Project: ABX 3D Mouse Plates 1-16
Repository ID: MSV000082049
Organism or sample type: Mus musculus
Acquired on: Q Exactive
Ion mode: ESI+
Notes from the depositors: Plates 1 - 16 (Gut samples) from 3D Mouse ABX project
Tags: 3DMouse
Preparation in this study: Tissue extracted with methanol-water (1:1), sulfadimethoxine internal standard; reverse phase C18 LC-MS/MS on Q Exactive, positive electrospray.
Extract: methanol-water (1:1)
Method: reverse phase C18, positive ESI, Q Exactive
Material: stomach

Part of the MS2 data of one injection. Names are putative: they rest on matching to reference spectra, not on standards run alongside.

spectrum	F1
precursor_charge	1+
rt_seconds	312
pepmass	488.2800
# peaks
70.0654 Th, 16 C4H8N+
86.0965 Th, 88 C5H12N+
116.0706 Th, 100 C5H10NO2+
171.8665 Th, 4
232.1356 Th, 5
365.3817 Th, 3
-> Composition C26H43NNaO4S+; not identified further. Another ion of the same compound would help confirm this. Confidence 0.97.

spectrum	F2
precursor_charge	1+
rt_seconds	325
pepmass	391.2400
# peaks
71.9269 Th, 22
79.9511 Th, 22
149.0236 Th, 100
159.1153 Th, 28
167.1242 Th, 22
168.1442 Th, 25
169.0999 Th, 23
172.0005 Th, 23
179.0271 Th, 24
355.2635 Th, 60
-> Not annotated.

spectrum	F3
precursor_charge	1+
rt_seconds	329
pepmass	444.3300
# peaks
60.0811 Th, 11 C3H10N+
67.0546 Th, 5 C5H7+
85.0286 Th, 100 C4H5O2+
85.1018 Th, 5 C6H13+
95.0856 Th, 9 C7H11+
109.1011 Th, 5 C8H13+
119.9811 Th, 4
287.2209 Th, 19 C16H31O4+
444.3250 Th, 33
-> Lipid: CAR 17:1;O2 (C24H45NO6, [M+H]+).

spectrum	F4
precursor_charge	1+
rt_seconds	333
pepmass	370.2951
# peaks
60.0812 Th, 12 C3H10N+
81.0700 Th, 3
83.0857 Th, 2
85.0286 Th, 100 C4H5O2+
93.0699 Th, 2
95.0858 Th, 2
121.1011 Th, 3
144.1021 Th, 2
268.2642 Th, 3
311.2219 Th, 3
370.2958 Th, 31 precursor
-> acylcarnitine; CAR 14:1; C21H39NO4; [M+H]+.

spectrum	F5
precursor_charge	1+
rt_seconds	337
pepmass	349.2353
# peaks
55.0547 Th, 11 C4H7+
57.0339 Th, 29 C3H5O+
67.0545 Th, 23 C5H7+
69.0703 Th, 9 C5H9+
79.0545 Th, 7 C6H7+
81.0701 Th, 23 C6H9+
83.0861 Th, 13 C6H11+
85.0650 Th, 7 C5H9O+
91.0543 Th, 49 C7H7+
93.0701 Th, 22 C7H9+
95.0855 Th, 11 C7H11+
105.0700 Th, 8 C8H9+
107.0857 Th, 14 C8H11+
109.0647 Th, 7 C7H9O+
117.9178 Th, 8
119.0854 Th, 11 C9H11+
121.1014 Th, 7 C9H13+
131.0856 Th, 10 C10H11+
133.1010 Th, 9 C10H13+
133.9346 Th, 6
136.1121 Th, 30
145.1007 Th, 10 C11H13+
211.2061 Th, 6 C14H27O+
219.1743 Th, 57 C15H23O+
240.2697 Th, 7
275.2004 Th, 8 C18H27O2+ (C3H6O2 lost)
321.3776 Th, 7
349.2356 Th, 100 precursor
-> Composition C21H33O4+; not identified further. Confidence 0.98.

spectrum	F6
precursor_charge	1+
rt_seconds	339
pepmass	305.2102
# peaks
66.9627 Th, 2
67.0545 Th, 3
81.0701 Th, 5 C6H9+
93.0700 Th, 3
95.0855 Th, 5 C7H11+
98.0049 Th, 3
105.0698 Th, 3
109.1010 Th, 3
123.0441 Th, 100 C7H7O2+
149.0595 Th, 3
210.1887 Th, 3
220.9591 Th, 3
273.1858 Th, 4
305.2113 Th, 20 precursor
-> Tentative composition C19H29O3+. Confidence 0.79.

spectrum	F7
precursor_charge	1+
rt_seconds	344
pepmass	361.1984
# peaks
105.0698 Th, 3 C8H9+
107.9174 Th, 2
237.1101 Th, 35 C11H18NaO4+
275.1617 Th, 41 C15H24NaO3+ (C4H6O2 lost)
361.1989 Th, 100 precursor
-> Composition C19H30NaO5+; not identified further. Confidence 0.93.
Chance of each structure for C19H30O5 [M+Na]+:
  Lapiferine, CC=CC(=O)OC1CC2OC2C(O)C2(C)CCC(O)(C(C)C)C12C, p=0.33
  not listed, p=0.67

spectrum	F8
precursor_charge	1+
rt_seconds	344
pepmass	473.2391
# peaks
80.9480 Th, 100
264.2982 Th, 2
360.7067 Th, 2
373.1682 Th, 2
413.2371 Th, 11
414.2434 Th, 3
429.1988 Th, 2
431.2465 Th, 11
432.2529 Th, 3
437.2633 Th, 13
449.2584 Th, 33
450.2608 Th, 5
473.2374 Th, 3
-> Not annotated.

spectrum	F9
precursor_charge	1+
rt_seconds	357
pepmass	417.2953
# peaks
60.0448 Th, 13 C2H6NO+
81.0701 Th, 5 C6H9+
83.0857 Th, 2
88.0396 Th, 2
97.1011 Th, 3
106.0499 Th, 37 C3H8NO3+
109.1014 Th, 2
116.0341 Th, 16 C4H6NO3+
135.1169 Th, 3
145.0608 Th, 100 C5H9N2O3+
163.0713 Th, 6 C5H11N2O4+
187.0718 Th, 3
219.2109 Th, 3
237.2221 Th, 6 C16H29O+
266.2484 Th, 15 C17H32NO+
284.2580 Th, 17 C17H34NO2+
312.2529 Th, 19 C18H34NO3+
381.2747 Th, 9 C21H37N2O4+ (2 H2O lost)
399.2862 Th, 20 C21H39N2O5+ (H2O lost)
-> Ion C21H41N2O6+, likely [M+H]+ of C21H40N2O6; structure open. Confidence 0.99.
Chance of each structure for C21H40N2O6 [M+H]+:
  CCCCCCCCCCCCCC(O)CC(=O)NCC(=O)NC(CO)C(=O)O (in silico), p=0.15
  CC(C)CCCCCCCCCCC(O)CC(=O)NCC(=O)NC(CO)C(=O)O (in silico), p=0.06
  not listed, p=0.79

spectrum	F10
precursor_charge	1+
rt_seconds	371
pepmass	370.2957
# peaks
60.0448 Th, 14 C2H6NO+
81.0701 Th, 15 C6H9+
85.0286 Th, 7 C4H5O2+
95.0856 Th, 35 C7H11+
104.1068 Th, 9 C5H14NO+
109.1011 Th, 9 C8H13+
121.1018 Th, 9 C9H13+
123.1168 Th, 7 C9H15+
135.1173 Th, 6 C10H15+
179.9537 Th, 6
191.9200 Th, 6
328.2847 Th, 14 C19H38NO3+ (C2H2O lost)
370.2954 Th, 100 precursor
-> Composition C21H40NO4+; not identified further. Confidence 0.97.

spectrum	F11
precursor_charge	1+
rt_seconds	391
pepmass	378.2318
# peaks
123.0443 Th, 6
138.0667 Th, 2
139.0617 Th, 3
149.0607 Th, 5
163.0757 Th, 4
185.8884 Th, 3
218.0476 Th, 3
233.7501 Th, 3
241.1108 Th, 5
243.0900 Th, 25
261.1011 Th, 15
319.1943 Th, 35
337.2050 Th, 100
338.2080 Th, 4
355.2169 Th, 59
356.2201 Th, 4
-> No confident match or formula.

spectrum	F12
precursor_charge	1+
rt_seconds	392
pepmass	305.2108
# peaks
58.0657 Th, 4
59.0497 Th, 2
67.0546 Th, 2
77.9899 Th, 2
81.0702 Th, 3
91.0541 Th, 27 C7H7+
95.0490 Th, 3
95.0857 Th, 4
109.0651 Th, 3
121.1011 Th, 3
123.0442 Th, 100 C7H7O2+
137.0597 Th, 3
149.0602 Th, 4 C9H9O2+
163.0754 Th, 4
212.2373 Th, 15
213.2408 Th, 3
241.1124 Th, 9
259.1215 Th, 4
273.1849 Th, 2
305.2108 Th, 23 precursor
-> Composition C19H29O3+; not identified further. Confidence 0.95.

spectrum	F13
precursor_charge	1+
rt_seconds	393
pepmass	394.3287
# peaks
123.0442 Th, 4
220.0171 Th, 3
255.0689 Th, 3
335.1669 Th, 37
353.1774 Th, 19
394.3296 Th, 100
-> Not annotated.

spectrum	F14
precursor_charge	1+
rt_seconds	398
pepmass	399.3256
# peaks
55.0547 Th, 13 C4H7+
57.0704 Th, 13
81.0700 Th, 47 C6H9+
83.0856 Th, 16 C6H11+
93.0700 Th, 14 C7H9+
95.0856 Th, 55 C7H11+
97.1012 Th, 18 C7H13+
107.0854 Th, 26 C8H11+
109.1013 Th, 24 C8H13+
119.0855 Th, 14 C9H11+
121.1015 Th, 25 C9H13+
123.1170 Th, 12 C9H15+
133.1011 Th, 22 C10H13+
135.1167 Th, 34 C10H15+
147.1165 Th, 26 C11H15+
149.1328 Th, 19 C11H17+
161.1327 Th, 36 C12H17+
163.1484 Th, 14 C12H19+
175.1485 Th, 19 C13H19+
189.1638 Th, 23 C14H21+
199.0729 Th, 14
201.1641 Th, 15 C15H21+
203.1799 Th, 13 C15H23+
215.1796 Th, 27 C16H23+
257.2266 Th, 18 C19H29+
263.2004 Th, 12 C17H27O2+
317.2488 Th, 18 C21H33O2+ (C6H10 lost)
399.3259 Th, 100 precursor
-> Level 3: related to the [M+H-2H2O]+ ion of ChenoDeoxyCholic acid, CC(CCC(=O)O)C1CCC2C3C(O)CC4CC(O)CCC4(C)C3CCC12C, with +C3H6 (+42.0470 Da). That gives C27H43O2+. The link is tentative.

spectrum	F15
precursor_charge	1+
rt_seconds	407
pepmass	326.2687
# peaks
55.0548 Th, 4
57.0703 Th, 5 C4H9+
67.0546 Th, 12 C5H7+
69.0702 Th, 11 C5H9+
71.0858 Th, 10 C5H11+
76.0396 Th, 100 C2H6NO2+
81.0701 Th, 16 C6H9+
83.0858 Th, 13 C6H11+
93.0699 Th, 4 C7H9+
95.0856 Th, 15 C7H11+
97.0651 Th, 4 C6H9O+
97.1013 Th, 16 C7H13+
99.0805 Th, 3
107.0856 Th, 5 C8H11+
109.1013 Th, 5 C8H13+
111.1169 Th, 3
121.1012 Th, 14 C9H13+
123.1168 Th, 4
135.1168 Th, 18 C10H15+
149.1330 Th, 9 C11H17+
233.2277 Th, 5 C17H29+ (C2H7NO3 lost)
251.2378 Th, 5 C17H31O+ (C2H5NO2 lost)
261.8947 Th, 12
277.2162 Th, 5 C18H29O2+ (CH7NO lost)
293.2115 Th, 24
294.2150 Th, 14
295.2266 Th, 4
326.2695 Th, 25 precursor
-> Composition C19H36NO3+; not identified further. Likely class: Carboxylic acids and derivatives. Confidence 1.00.

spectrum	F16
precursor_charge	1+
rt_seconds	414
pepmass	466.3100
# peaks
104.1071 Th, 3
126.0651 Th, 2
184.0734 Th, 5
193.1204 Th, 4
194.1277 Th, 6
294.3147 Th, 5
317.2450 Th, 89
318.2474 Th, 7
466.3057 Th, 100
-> No confident match or formula.

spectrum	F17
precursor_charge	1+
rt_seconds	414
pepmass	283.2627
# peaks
55.0547 Th, 38 C4H7+
57.0704 Th, 100 C4H9+
67.0545 Th, 29 C5H7+
69.0702 Th, 81 C5H9+
71.0858 Th, 66 C5H11+
81.0700 Th, 74 C6H9+
83.0857 Th, 81 C6H11+
85.1011 Th, 41 C6H13+
93.0699 Th, 32 C7H9+
95.0856 Th, 72 C7H11+
97.0649 Th, 28 C6H9O+
97.1014 Th, 67 C7H13+
107.0857 Th, 30 C8H11+
109.1012 Th, 44 C8H13+
111.0807 Th, 25 C7H11O+
121.1010 Th, 39 C9H13+
123.1169 Th, 26 C9H15+
135.1171 Th, 43 C10H15+
139.1119 Th, 25 C9H15O+
149.1330 Th, 41 C11H17+
163.1478 Th, 34
208.8840 Th, 32
231.8997 Th, 69
236.8787 Th, 34
241.8847 Th, 25
247.2416 Th, 48 C18H31+ (2 H2O lost)
259.8951 Th, 28
265.2526 Th, 29 C18H33O+ (H2O lost)
-> Tentative: FA 18:1 (C18H34O2, [M+H]+).

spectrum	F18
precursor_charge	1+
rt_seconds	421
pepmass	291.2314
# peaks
55.0547 Th, 7 C4H7+
59.0497 Th, 7
67.0546 Th, 29 C5H7+
68.0558 Th, 6
69.0701 Th, 8 C5H9+
79.0542 Th, 45 C6H7+
81.0701 Th, 52 C6H9+
83.0858 Th, 8 C6H11+
93.0699 Th, 78 C7H9+
95.0856 Th, 35 C7H11+
105.0699 Th, 11 C8H9+
107.0856 Th, 67 C8H11+
109.1012 Th, 19 C8H13+
119.0856 Th, 23 C9H11+
121.1012 Th, 85 C9H13+
133.1012 Th, 23 C10H13+
135.1167 Th, 86 C10H15+
145.1015 Th, 7 C11H13+
147.1171 Th, 10 C11H15+
149.1325 Th, 72 C11H17+
157.1008 Th, 6 C12H13+
161.1327 Th, 7 C12H17+
163.1114 Th, 6 C11H15O+
163.1485 Th, 12 C12H19+
227.0947 Th, 8
241.1963 Th, 7 C18H25+ (CH6O2 lost)
259.2065 Th, 10 C18H27O+ (CH4O lost)
291.2316 Th, 100 precursor
-> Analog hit: FA 18:4 ethyl ester | [M+H]+ | delta -14.0157 | -CH2. Ion C19H31O2+, neutral C19H30O2. Likely change: one CH2 fewer (demethylated form or lower homolog). The link is tentative.

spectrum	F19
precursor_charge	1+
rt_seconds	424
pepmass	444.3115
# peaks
81.0701 Th, 20 C6H9+
95.0857 Th, 8 C7H11+
99.0908 Th, 4
109.1013 Th, 9 C8H13+
119.0495 Th, 5 C8H7O+
119.0862 Th, 7
123.0443 Th, 34 C7H7O2+
136.0758 Th, 95 C8H10NO+
165.0548 Th, 74 C9H9O3+
165.0913 Th, 34 C10H13O2+
182.0815 Th, 100 C9H12NO3+
222.0400 Th, 4
248.0637 Th, 5
-> Lipid FA 18:2 amide of tyrosine (C27H41NO4, [M+H]+), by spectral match.

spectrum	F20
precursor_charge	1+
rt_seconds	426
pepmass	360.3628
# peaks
58.0656 Th, 9 C3H8N+
91.0542 Th, 48 C7H7+
119.0853 Th, 5 C9H11+
133.0786 Th, 4
136.1122 Th, 23 C9H14N+
268.2996 Th, 17 C18H38N+ (C7H8 lost)
360.3626 Th, 100 precursor
-> Composition C25H46N+; not identified further. Confidence 1.00.

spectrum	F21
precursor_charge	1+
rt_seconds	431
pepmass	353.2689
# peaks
55.0547 Th, 8 C4H7+
67.0548 Th, 44 C5H7+
69.0701 Th, 12 C5H9+
79.0546 Th, 11 C6H7+
81.0702 Th, 100 C6H9+
83.0858 Th, 9 C6H11+
90.0551 Th, 57
93.0701 Th, 49 C7H9+
95.0855 Th, 73 C7H11+
105.0701 Th, 10 C8H9+
107.0858 Th, 37 C8H11+
109.1011 Th, 35 C8H13+
119.0856 Th, 11 C9H11+
121.1011 Th, 38 C9H13+
123.1173 Th, 27 C9H15+
131.0865 Th, 9 C10H11+
133.1018 Th, 20 C10H13+
135.1170 Th, 38 C10H15+
147.1168 Th, 8 C11H15+
149.1322 Th, 34 C11H17+
161.1325 Th, 9 C12H17+
173.1329 Th, 27 C13H17+
175.1483 Th, 9 C13H19+
187.1483 Th, 9 C14H19+
243.2105 Th, 11 C18H27+
261.2217 Th, 90 C18H29O+ (C3H8O3 lost)
262.2239 Th, 8
353.2687 Th, 35 precursor
-> Ion C21H37O4+, likely [M+H]+ of C21H36O4; structure open. Confidence 0.92.

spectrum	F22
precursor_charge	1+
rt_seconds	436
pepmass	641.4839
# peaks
55.9421 Th, 4
89.0597 Th, 100 C4H9O2+
107.0707 Th, 4 C4H11O3+
133.0859 Th, 65 C6H13O3+
177.1128 Th, 22 C8H17O4+
-> Composition C33H69O11+; not identified further. Likely class: Organooxygen compounds. Confidence 0.96.
